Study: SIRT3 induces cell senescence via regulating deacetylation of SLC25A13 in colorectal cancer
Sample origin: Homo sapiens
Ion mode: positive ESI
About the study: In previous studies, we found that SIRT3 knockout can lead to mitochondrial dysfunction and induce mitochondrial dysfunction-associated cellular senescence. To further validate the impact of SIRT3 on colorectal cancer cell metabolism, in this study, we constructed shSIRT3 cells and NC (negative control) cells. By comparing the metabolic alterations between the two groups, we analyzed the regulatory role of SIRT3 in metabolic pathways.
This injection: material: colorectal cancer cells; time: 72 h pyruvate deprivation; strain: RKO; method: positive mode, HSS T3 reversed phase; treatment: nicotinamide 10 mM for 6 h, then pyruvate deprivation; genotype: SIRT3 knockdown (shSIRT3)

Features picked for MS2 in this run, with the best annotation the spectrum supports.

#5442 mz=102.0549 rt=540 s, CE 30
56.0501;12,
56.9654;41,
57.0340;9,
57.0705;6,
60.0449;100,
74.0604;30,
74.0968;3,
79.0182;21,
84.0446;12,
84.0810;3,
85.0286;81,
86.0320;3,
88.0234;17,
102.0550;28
Composition C4H8NO2+; not identified further. Confidence 0.99.
Assigned peaks: 102.0550 precursor | 85.0286 C4H5O2+ loss of NH3 | 84.0446 C4H6NO+ loss of H2O | 74.0604 C3H8NO+ loss of CO | 60.0449 C2H6NO+ loss of C2H2O | 57.0340 C3H5O+ loss of CH3NO | 56.0501 C3H6N+ loss of CH2O2

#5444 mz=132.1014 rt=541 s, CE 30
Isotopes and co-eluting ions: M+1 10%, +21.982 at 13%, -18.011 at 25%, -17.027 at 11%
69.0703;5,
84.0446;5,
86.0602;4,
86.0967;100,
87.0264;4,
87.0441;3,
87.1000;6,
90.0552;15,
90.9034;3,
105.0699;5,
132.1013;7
Composition C6H14NO2+; not identified further. Class: Carboxylic acids and derivatives. Confidence 1.00.
Assigned peaks: 132.1013 precursor | 90.0552 C3H8NO2+ loss of C3H6 | 86.0967 C5H12N+ loss of CH2O2 | 84.0446 C4H6NO+ loss of C2H8O | 69.0703 C5H9+ loss of CH5NO2

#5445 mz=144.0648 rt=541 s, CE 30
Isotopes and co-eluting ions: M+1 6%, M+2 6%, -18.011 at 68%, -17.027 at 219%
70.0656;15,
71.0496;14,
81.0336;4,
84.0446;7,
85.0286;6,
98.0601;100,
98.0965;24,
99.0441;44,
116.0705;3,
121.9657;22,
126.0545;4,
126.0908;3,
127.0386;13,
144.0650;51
Composition C6H10NO3+; not identified further. Confidence 1.00.
Assigned peaks: 144.0650 precursor | 127.0386 C6H7O3+ loss of NH3 | 99.0441 C5H7O2+ loss of CH3NO | 98.0601 C5H8NO+ loss of CH2O2 | 85.0286 C4H5O2+ loss of C2H5NO | 84.0446 C4H6NO+ loss of C2H4O2 | 71.0496 C4H7O+ loss of C2H3NO2 | 70.0656 C4H8N+ loss of C2H2O3

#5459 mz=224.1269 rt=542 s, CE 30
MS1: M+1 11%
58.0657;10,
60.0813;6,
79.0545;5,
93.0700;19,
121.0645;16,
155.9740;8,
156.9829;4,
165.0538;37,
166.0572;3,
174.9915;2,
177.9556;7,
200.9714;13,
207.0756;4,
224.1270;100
Composition C12H18NO3+; not identified further. Confidence 1.00.
Assigned peaks: 224.1270 precursor | 165.0538 C9H9O3+ loss of C3H9N | 121.0645 C8H9O+ | 93.0700 C7H9+ | 79.0545 C6H7+ | 60.0813 C3H10N+ | 58.0657 C3H8N+

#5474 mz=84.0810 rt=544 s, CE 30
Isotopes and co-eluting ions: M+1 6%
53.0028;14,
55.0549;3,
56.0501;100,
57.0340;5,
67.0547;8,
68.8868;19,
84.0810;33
Composition C5H10N+; not identified further. Confidence 0.91.
Assigned peaks: 84.0810 precursor | 67.0547 C5H7+ loss of NH3 | 56.0501 C3H6N+ loss of C2H4
Ranked candidates for C5H9N [M+H]+: 0.31 Pentanenitrile, CCCCC#N | 0.04 2-methyl-3-methylideneazetidine, C=C1CNC1C | 0.65 something else

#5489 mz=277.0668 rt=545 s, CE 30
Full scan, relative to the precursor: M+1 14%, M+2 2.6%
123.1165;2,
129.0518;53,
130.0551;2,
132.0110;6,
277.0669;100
Unknown.

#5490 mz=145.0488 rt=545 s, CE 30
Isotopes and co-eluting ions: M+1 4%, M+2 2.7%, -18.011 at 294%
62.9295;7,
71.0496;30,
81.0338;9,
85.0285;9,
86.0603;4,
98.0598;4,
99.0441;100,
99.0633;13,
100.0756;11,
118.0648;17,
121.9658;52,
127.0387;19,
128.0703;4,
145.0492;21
Composition C6H9O4+; not identified further. Confidence 1.00.
Assigned peaks: 145.0492 precursor | 127.0387 C6H7O3+ loss of H2O | 99.0441 C5H7O2+ loss of CH2O2 | 85.0285 C4H5O2+ loss of C2H4O2 | 81.0338 C5H5O+ loss of CH2O2 + H2O | 71.0496 C4H7O+ loss of C2H2O3

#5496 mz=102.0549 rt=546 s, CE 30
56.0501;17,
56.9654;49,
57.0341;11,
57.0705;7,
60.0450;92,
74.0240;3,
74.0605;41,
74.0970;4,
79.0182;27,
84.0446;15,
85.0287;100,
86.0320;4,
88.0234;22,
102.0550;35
Composition C4H8NO2+; not identified further. Confidence 0.99.
Assigned peaks: 102.0550 precursor | 85.0287 C4H5O2+ loss of NH3 | 84.0446 C4H6NO+ loss of H2O | 74.0605 C3H8NO+ loss of CO | 60.0450 C2H6NO+ loss of C2H2O | 57.0341 C3H5O+ loss of CH3NO | 56.0501 C3H6N+ loss of CH2O2

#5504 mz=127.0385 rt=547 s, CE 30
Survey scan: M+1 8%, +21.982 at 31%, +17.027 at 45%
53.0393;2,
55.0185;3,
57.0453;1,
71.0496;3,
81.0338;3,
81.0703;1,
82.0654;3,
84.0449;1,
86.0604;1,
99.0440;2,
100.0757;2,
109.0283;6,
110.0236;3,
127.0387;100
Composition C6H7O3+; not identified further. Confidence 1.00.
Assigned peaks: 127.0387 precursor | 109.0283 C6H5O2+ loss of H2O | 99.0440 C5H7O2+ loss of CO | 81.0338 C5H5O+ loss of CH2O2 | 71.0496 C4H7O+ loss of C2O2 | 55.0185 C3H3O+ loss of C3H4O2 | 53.0393 C4H5+ loss of C2H2O3

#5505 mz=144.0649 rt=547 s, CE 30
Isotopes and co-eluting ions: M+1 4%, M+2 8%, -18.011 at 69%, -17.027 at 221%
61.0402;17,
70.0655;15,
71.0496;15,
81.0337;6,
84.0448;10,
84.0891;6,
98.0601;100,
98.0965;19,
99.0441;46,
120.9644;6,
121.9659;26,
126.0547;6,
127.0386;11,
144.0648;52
Composition C6H10NO3+; not identified further. Confidence 1.00.
Assigned peaks: 144.0648 precursor | 127.0386 C6H7O3+ loss of NH3 | 126.0547 C6H8NO2+ loss of H2O | 99.0441 C5H7O2+ loss of CH3NO | 98.0601 C5H8NO+ loss of CH2O2 | 84.0448 C4H6NO+ loss of C2H4O2 | 81.0337 C5H5O+ loss of CH5NO2 | 71.0496 C4H7O+ loss of C2H3NO2 | 70.0655 C4H8N+ loss of C2H2O3

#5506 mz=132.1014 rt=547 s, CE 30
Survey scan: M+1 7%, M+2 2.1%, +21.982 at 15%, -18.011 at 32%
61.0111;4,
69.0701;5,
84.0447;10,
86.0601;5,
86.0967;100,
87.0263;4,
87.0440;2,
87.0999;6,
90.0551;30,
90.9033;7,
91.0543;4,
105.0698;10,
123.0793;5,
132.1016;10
C6H14NO2+; most likely C6H13NO2 as [M+H]+. No structure assigned. Class: Carboxylic acids and derivatives. Confidence 0.97.
Assigned peaks: 132.1016 precursor | 90.0551 C3H8NO2+ loss of C3H6 | 86.0967 C5H12N+ loss of CH2O2 | 86.0601 C4H8NO+ loss of C2H6O | 84.0447 C4H6NO+ loss of C2H8O | 69.0701 C5H9+ loss of CH5NO2
Ranked candidates for C6H13NO2 [M+H]+: 0.32 Leucine, CC(C)CC(N)C(=O)O | 0.05 Isoleucine, CCC(C)C(N)C(=O)O | 0.63 something else

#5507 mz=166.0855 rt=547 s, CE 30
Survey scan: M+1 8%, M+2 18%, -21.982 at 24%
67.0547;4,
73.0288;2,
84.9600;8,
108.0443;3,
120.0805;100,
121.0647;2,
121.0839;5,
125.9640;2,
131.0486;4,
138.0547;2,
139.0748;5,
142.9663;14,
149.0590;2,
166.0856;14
Composition C9H12NO2+; not identified further. Confidence 1.00.
Assigned peaks: 166.0856 precursor | 139.0748 C8H11O2+ loss of HCN | 131.0486 C9H7O+ loss of H2O + NH3 | 120.0805 C8H10N+ loss of CH2O2 | 67.0547 C5H7+ loss of C4H5NO2

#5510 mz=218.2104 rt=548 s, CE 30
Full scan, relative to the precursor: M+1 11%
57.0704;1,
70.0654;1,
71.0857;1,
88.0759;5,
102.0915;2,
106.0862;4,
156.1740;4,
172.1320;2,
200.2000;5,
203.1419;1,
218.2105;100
Composition C12H28NO2+; not identified further. Confidence 1.00.
Assigned peaks: 218.2105 precursor | 200.2000 C12H26NO+ loss of H2O | 156.1740 C10H22N+ loss of C2H6O2 | 71.0857 C5H11+ | 57.0704 C4H9+

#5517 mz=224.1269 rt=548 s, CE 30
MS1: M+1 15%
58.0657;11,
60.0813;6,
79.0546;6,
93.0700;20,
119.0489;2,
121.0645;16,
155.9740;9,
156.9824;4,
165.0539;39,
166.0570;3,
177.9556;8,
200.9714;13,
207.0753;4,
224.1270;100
Composition C12H18NO3+; not identified further. Confidence 1.00.
Assigned peaks: 224.1270 precursor | 165.0539 C9H9O3+ loss of C3H9N | 121.0645 C8H9O+ | 119.0489 C8H7O+ | 93.0700 C7H9+ | 79.0546 C6H7+ | 60.0813 C3H10N+ | 58.0657 C3H8N+

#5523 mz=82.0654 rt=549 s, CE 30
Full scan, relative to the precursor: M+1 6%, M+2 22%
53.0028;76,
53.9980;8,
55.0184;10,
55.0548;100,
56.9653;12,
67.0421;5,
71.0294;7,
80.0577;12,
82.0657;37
Unknown.

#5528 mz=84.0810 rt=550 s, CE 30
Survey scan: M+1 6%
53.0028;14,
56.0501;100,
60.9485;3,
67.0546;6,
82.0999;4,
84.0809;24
Composition C5H10N+; not identified further. Confidence 0.91.
Assigned peaks: 84.0809 precursor | 67.0546 C5H7+ loss of NH3 | 56.0501 C3H6N+ loss of C2H4
Ranked candidates for C5H9N [M+H]+: 0.31 Pentanenitrile, CCCCC#N | 0.04 2-methyl-3-methylideneazetidine, C=C1CNC1C | 0.65 something else

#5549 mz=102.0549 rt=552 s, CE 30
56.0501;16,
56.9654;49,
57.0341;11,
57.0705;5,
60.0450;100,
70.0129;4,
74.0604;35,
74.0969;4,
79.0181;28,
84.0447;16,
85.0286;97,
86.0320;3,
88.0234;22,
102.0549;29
Composition C4H8NO2+; not identified further. Confidence 0.99.
Assigned peaks: 102.0549 precursor | 85.0286 C4H5O2+ loss of NH3 | 84.0447 C4H6NO+ loss of H2O | 74.0604 C3H8NO+ loss of CO | 60.0450 C2H6NO+ loss of C2H2O | 57.0341 C3H5O+ loss of CH3NO | 56.0501 C3H6N+ loss of CH2O2

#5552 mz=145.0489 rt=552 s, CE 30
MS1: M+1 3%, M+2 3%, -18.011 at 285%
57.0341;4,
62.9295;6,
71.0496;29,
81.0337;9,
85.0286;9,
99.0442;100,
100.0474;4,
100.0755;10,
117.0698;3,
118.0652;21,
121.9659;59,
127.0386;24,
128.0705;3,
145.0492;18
Composition C6H9O4+; not identified further. Confidence 1.00.
Assigned peaks: 145.0492 precursor | 127.0386 C6H7O3+ loss of H2O | 99.0442 C5H7O2+ loss of CH2O2 | 85.0286 C4H5O2+ loss of C2H4O2 | 81.0337 C5H5O+ loss of CH2O2 + H2O | 71.0496 C4H7O+ loss of C2H2O3

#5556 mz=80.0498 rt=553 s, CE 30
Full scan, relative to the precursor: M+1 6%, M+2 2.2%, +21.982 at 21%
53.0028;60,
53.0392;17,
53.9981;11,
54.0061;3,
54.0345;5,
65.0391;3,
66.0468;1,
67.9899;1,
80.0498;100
Unknown.

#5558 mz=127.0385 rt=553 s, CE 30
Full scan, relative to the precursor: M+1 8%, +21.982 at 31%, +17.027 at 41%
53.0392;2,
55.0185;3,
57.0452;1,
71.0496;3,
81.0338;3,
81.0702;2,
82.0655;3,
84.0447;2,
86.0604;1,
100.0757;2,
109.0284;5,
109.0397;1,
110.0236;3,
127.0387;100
Composition C6H7O3+; not identified further. Confidence 1.00.
Assigned peaks: 127.0387 precursor | 109.0284 C6H5O2+ loss of H2O | 81.0338 C5H5O+ loss of CH2O2 | 71.0496 C4H7O+ loss of C2O2 | 55.0185 C3H3O+ loss of C3H4O2 | 53.0392 C4H5+ loss of C2H2O3

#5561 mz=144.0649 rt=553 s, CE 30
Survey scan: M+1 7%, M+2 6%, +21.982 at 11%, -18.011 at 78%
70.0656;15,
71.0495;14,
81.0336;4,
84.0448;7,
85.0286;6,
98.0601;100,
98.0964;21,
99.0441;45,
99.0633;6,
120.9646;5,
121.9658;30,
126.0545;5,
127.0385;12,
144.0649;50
Composition C6H10NO3+; not identified further. Confidence 1.00.
Assigned peaks: 144.0649 precursor | 127.0385 C6H7O3+ loss of NH3 | 126.0545 C6H8NO2+ loss of H2O | 99.0441 C5H7O2+ loss of CH3NO | 98.0601 C5H8NO+ loss of CH2O2 | 85.0286 C4H5O2+ loss of C2H5NO | 84.0448 C4H6NO+ loss of C2H4O2 | 81.0336 C5H5O+ loss of CH5NO2 | 71.0495 C4H7O+ loss of C2H3NO2 | 70.0656 C4H8N+ loss of C2H2O3

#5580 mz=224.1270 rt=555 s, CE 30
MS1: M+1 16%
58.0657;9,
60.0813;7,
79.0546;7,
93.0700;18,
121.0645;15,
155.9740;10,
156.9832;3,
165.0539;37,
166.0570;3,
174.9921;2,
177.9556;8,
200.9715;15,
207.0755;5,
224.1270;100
Composition C12H18NO3+; not identified further. Confidence 1.00.
Assigned peaks: 224.1270 precursor | 165.0539 C9H9O3+ loss of C3H9N | 121.0645 C8H9O+ | 93.0700 C7H9+ | 79.0546 C6H7+ | 60.0813 C3H10N+ | 58.0657 C3H8N+

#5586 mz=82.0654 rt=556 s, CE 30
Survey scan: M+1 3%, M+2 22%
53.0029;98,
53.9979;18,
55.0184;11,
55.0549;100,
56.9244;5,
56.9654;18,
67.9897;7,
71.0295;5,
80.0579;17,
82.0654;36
Unassigned.

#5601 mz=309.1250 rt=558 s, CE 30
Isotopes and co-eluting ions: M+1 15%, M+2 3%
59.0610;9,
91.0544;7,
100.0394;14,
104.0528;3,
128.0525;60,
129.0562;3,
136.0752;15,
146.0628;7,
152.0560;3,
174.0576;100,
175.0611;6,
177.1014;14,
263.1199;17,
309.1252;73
Composition C15H21N2O3S+; not identified further. Class: Carboxylic acids and derivatives. Confidence 1.00.
Assigned peaks: 309.1252 precursor | 263.1199 C14H19N2OS+ loss of CH2O2 | 177.1014 C10H13N2O+ | 174.0576 C7H12NO2S+ | 146.0628 C6H12NOS+ | 136.0752 C8H10NO+ | 128.0525 C6H10NS+ | 100.0394 C4H6NO2+ | 91.0544 C7H7+ | 59.0610 C2H7N2+

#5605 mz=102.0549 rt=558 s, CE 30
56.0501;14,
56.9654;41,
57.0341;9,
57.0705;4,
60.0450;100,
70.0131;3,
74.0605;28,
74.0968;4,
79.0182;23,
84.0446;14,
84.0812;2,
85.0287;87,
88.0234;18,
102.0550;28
Composition C4H8NO2+; not identified further. Confidence 0.99.
Assigned peaks: 102.0550 precursor | 85.0287 C4H5O2+ loss of NH3 | 84.0446 C4H6NO+ loss of H2O | 74.0605 C3H8NO+ loss of CO | 60.0450 C2H6NO+ loss of C2H2O | 57.0341 C3H5O+ loss of CH3NO | 56.0501 C3H6N+ loss of CH2O2

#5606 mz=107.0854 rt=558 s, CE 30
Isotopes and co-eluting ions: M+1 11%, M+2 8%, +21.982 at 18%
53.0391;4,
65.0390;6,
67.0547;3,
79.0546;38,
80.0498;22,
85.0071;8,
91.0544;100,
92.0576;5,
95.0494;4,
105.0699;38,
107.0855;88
Composition C8H11+; not identified further. Confidence 1.00.
Assigned peaks: 107.0855 precursor | 91.0544 C7H7+ loss of CH4 | 79.0546 C6H7+ loss of C2H4 | 65.0390 C5H5+ loss of C3H6
Ranked candidates for C8H12O [M+H-H2O]+: 0.07 2,5-dimethylcyclohexa-2,4-dien-1-ol, CC1=CC=C(C)C(O)C1 | 0.06 1,5-dimethylcyclohexa-2,4-dien-1-ol, CC1=CC=CC(C)(O)C1 | 0.05 1,4-dimethylcyclohexa-2,4-dien-1-ol, CC1=CCC(C)(O)C=C1 | 0.82 something else

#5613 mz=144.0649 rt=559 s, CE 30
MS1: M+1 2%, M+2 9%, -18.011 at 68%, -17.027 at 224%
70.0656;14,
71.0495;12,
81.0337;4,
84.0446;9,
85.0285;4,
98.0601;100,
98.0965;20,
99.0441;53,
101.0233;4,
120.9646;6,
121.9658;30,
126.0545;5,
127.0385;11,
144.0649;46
Composition C6H10NO3+; not identified further. Confidence 1.00.
Assigned peaks: 144.0649 precursor | 127.0385 C6H7O3+ loss of NH3 | 126.0545 C6H8NO2+ loss of H2O | 99.0441 C5H7O2+ loss of CH3NO | 98.0601 C5H8NO+ loss of CH2O2 | 85.0285 C4H5O2+ loss of C2H5NO | 84.0446 C4H6NO+ loss of C2H4O2 | 81.0337 C5H5O+ loss of CH5NO2 | 71.0495 C4H7O+ loss of C2H3NO2 | 70.0656 C4H8N+ loss of C2H2O3

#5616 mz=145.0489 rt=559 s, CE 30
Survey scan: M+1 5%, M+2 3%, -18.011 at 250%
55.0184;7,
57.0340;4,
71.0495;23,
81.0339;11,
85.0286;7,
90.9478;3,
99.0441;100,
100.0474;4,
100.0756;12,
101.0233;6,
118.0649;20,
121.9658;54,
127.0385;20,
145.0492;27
Composition C6H9O4+; not identified further. Confidence 1.00.
Assigned peaks: 145.0492 precursor | 127.0385 C6H7O3+ loss of H2O | 101.0233 C4H5O3+ loss of C2H4O | 99.0441 C5H7O2+ loss of CH2O2 | 85.0286 C4H5O2+ loss of C2H4O2 | 81.0339 C5H5O+ loss of CH2O2 + H2O | 71.0495 C4H7O+ loss of C2H2O3 | 55.0184 C3H3O+ loss of C3H6O3

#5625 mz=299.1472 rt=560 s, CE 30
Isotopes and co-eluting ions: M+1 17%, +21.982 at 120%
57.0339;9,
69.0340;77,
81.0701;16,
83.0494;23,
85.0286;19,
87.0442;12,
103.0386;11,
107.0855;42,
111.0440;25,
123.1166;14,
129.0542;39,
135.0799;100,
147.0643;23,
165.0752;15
C15H23O6+; most likely C15H22O6 as [M+H]+. No structure assigned. Confidence 0.96.
Assigned peaks: 165.0752 C6H13O5+ | 147.0643 C6H11O4+ | 135.0799 C9H11O+ | 129.0542 C6H9O3+ | 123.1166 C9H15+ | 111.0440 C6H7O2+ | 107.0855 C8H11+ | 103.0386 C4H7O3+ | 87.0442 C4H7O2+ | 85.0286 C4H5O2+ | 83.0494 C5H7O+ | 81.0701 C6H9+ | 69.0340 C4H5O+ | 57.0339 C3H5O+
Ranked candidates for C15H22O6 [M+H]+: 0.14 Cc1ccc(C2OCC(O)C(C(O)C(O)CO)O2)cc1C | 0.11 Cc1ccc(C2OC(CO)C(O)C(C(O)CO)O2)cc1C | 0.05 Cc1ccc(C2OCC(O)C(C(O)C(O)CO)O2)c(C)c1 | 0.70 something else

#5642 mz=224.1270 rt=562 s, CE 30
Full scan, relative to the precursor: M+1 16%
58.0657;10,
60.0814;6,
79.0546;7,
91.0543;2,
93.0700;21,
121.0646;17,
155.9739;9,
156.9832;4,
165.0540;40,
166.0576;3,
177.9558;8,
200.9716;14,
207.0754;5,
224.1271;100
Composition C12H18NO3+; not identified further. Confidence 1.00.
Assigned peaks: 224.1271 precursor | 165.0540 C9H9O3+ loss of C3H9N | 121.0646 C8H9O+ | 93.0700 C7H9+ | 91.0543 C7H7+ | 79.0546 C6H7+ | 60.0814 C3H10N+ | 58.0657 C3H8N+
